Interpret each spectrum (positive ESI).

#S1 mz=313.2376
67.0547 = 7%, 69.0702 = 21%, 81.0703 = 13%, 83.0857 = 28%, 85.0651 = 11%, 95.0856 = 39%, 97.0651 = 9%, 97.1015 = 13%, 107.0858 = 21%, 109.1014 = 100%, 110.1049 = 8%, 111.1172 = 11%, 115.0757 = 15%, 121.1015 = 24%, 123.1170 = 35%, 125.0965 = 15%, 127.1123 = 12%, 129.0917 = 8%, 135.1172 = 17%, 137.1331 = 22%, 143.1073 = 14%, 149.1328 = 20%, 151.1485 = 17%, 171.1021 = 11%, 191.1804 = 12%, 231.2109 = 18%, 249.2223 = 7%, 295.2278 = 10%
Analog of FA 16:1; mass difference +58.0055, +C2H2O2. So [M+H]+ of C18H32O4. The scaffold is a hypothesis. RT 4.8 min.
Assigned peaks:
- 295.2278 C18H31O3+ (H2O lost)
- 171.1021 C9H15O3+
- 151.1485 C11H19+
- 149.1328 C11H17+
- 143.1073 C8H15O2+
- 137.1331 C10H17+
- 135.1172 C10H15+
- 129.0917 C7H13O2+
- 127.1123 C8H15O+
- 125.0965 C8H13O+
- 123.1170 C9H15+
- 121.1015 C9H13+
- 115.0757 C6H11O2+
- 111.1172 C8H15+
- 109.1014 C8H13+
- 107.0858 C8H11+
- 97.1015 C7H13+
- 97.0651 C6H9O+
- 95.0856 C7H11+
- 85.0651 C5H9O+
- 83.0857 C6H11+
- 81.0703 C6H9+
- 69.0702 C5H9+
- 67.0547 C5H7+

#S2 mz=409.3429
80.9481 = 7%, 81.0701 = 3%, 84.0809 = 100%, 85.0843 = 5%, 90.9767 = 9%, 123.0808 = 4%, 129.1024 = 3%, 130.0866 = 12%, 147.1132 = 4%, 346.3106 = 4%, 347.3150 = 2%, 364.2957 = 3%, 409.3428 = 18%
Likely formula C24H44N2O3 ([M+H]+, ion C24H45N2O3+). Estimated probability 0.96. RT 4.9 min.
Assigned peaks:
- 409.3428 C24H45N2O3+ precursor
- 346.3106 C23H40NO+ (CH5NO2 lost)
- 147.1132 C6H15N2O2+
- 130.0866 C6H12NO2+
- 84.0809 C5H10N+

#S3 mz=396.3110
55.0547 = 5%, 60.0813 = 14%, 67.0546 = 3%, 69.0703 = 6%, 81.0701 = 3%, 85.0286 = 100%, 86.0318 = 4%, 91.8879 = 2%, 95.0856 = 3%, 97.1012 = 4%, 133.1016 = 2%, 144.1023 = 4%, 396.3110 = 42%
The ion is C23H42NO4+. Estimated probability 1.00. RT 4.8 min.
Assigned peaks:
- 396.3110 C23H42NO4+ precursor
- 85.0286 C4H5O2+
- 69.0703 C5H9+
- 60.0813 C3H10N+
- 55.0547 C4H7+

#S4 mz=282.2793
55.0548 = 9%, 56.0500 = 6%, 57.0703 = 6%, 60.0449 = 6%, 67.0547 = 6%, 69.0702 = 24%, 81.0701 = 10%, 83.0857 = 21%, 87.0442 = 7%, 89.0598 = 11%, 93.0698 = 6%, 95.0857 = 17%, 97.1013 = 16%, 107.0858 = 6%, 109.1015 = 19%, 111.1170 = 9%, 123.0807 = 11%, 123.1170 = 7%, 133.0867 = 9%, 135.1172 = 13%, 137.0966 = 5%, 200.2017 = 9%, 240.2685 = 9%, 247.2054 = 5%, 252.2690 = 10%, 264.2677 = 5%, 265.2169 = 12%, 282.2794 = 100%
The ion is C18H36NO+. Estimated probability 1.00. RT 4.8 min.
Assigned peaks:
- 282.2794 C18H36NO+ precursor
- 252.2690 C17H34N+ (CH2O lost)
- 240.2685 C16H34N+ (C2H2O lost)
- 200.2017 C12H26NO+ (C6H10 lost)
- 137.0966 C9H13O+
- 135.1172 C10H15+
- 123.1170 C9H15+
- 123.0807 C8H11O+
- 111.1170 C8H15+
- 109.1015 C8H13+
- 107.0858 C8H11+
- 97.1013 C7H13+
- 95.0857 C7H11+
- 93.0698 C7H9+
- 83.0857 C6H11+
- 81.0701 C6H9+
- 69.0702 C5H9+
- 67.0547 C5H7+
- 60.0449 C2H6NO+
- 57.0703 C4H9+
- 56.0500 C3H6N+
- 55.0548 C4H7+

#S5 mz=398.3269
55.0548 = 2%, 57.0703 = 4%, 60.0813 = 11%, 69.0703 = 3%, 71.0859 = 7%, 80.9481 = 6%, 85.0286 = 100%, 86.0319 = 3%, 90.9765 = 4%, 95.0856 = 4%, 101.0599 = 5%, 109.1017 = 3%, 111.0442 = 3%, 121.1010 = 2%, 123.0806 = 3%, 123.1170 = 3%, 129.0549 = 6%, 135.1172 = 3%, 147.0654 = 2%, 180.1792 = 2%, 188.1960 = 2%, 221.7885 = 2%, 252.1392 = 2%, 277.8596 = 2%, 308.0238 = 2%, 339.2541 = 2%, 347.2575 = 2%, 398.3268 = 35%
CAR 16:1, C23H43NO4, [M+H]+; acylcarnitine by its class-specific fragments. RT 5.0 min.
Assigned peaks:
- 398.3268 C23H44NO4+ precursor
- 129.0549 C6H9O3+
- 101.0599 C5H9O2+
- 85.0286 C4H5O2+
- 71.0859 C5H11+
- 60.0813 C3H10N+

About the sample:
Source: Mus musculus
Acquired on: Q Exactive
Sample: treatment: mono-colonized with Parabacteroides merdae; material: feces
Title: Mono-Colonized GF Reporter Mice
